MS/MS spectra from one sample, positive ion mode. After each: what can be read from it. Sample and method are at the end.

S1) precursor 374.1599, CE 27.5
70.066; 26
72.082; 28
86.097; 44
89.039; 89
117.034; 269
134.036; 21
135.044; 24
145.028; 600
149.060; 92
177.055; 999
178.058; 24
The ion is C20H24NO6+. Likely class: Cinnamic acids and derivatives. Confidence 0.99.

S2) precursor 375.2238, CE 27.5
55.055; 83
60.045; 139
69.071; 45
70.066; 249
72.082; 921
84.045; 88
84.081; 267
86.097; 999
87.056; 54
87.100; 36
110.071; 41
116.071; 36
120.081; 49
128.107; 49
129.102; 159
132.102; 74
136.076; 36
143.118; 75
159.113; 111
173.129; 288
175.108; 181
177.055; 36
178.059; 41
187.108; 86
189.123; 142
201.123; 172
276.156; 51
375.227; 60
Ion C16H31N4O6+, likely [M+H]+ of C16H30N4O6; structure open. Likely class: Polypeptides. Confidence 0.95.

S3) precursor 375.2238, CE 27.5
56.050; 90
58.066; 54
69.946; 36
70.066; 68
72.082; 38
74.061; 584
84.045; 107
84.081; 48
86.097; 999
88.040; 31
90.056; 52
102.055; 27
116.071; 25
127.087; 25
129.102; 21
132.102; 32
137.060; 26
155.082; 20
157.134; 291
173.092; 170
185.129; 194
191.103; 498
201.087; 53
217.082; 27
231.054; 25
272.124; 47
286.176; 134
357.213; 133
Ion C16H31N4O6+, likely [M+H]+ of C16H30N4O6; structure open. Likely class: Polypeptides. Confidence 0.98.

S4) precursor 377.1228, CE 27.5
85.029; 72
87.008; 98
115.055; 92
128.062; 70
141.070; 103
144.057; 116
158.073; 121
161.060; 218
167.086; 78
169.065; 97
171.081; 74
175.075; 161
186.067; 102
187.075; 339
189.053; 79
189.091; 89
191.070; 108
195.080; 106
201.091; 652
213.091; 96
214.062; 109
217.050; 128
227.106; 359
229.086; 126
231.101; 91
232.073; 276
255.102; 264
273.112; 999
Ion C19H21O8+, likely [M+H]+ of C19H20O8; structure open. Confidence 0.75.

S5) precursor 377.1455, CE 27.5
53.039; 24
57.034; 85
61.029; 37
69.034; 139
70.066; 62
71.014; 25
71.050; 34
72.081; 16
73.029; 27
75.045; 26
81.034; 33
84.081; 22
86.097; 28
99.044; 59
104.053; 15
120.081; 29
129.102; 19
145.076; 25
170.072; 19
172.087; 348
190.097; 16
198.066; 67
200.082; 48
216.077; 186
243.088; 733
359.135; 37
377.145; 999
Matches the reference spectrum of Riboflavin. Formula C17H20N4O6, ion [M+H]+, structure Cc1cc2nc3c(=O)[nH]c(=O)nc-3n(CC(O)C(O)C(O)CO)c2cc1C. Belongs to Pteridines and derivatives. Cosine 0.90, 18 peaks.

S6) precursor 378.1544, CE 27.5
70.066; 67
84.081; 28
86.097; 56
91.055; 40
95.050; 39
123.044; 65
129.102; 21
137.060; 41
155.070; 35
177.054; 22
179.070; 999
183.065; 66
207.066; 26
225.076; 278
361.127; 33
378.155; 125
The ion is C19H24NO7+. Confidence 0.99.

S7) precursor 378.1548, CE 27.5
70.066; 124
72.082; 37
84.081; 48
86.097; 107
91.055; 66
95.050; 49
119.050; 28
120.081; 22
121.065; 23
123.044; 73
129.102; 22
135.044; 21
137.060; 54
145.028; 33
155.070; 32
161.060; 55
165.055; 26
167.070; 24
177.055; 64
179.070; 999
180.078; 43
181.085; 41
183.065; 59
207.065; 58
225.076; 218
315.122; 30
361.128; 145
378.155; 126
The ion is C19H24NO7+. Confidence 0.99.

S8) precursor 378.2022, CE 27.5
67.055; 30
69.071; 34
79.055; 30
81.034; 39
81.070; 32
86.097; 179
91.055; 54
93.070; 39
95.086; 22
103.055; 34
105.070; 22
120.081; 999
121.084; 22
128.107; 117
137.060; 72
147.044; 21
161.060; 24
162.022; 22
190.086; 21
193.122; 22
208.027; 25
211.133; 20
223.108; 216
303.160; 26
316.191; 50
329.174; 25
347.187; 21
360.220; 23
Ion C19H28N3O5+, likely [M+H]+ of C19H27N3O5; structure open. Likely class: Polypeptides. Confidence 0.96.
Structure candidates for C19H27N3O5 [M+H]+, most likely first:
0.09 CC(=O)NC(CC(C)C)C(=O)NC(Cc1ccccc1)C(=O)NCC(=O)O
0.03 CCC(C)C(NC(C)=O)C(=O)NC(Cc1ccccc1)C(=O)NCC(=O)O (in silico)
0.88 none of these

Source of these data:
Species named by the depositors: Portulaca oleracea
Instrument: Q Exactive
Title: Reference metabolome of Portulaca oleracea, several tissues, redundant spectra removed
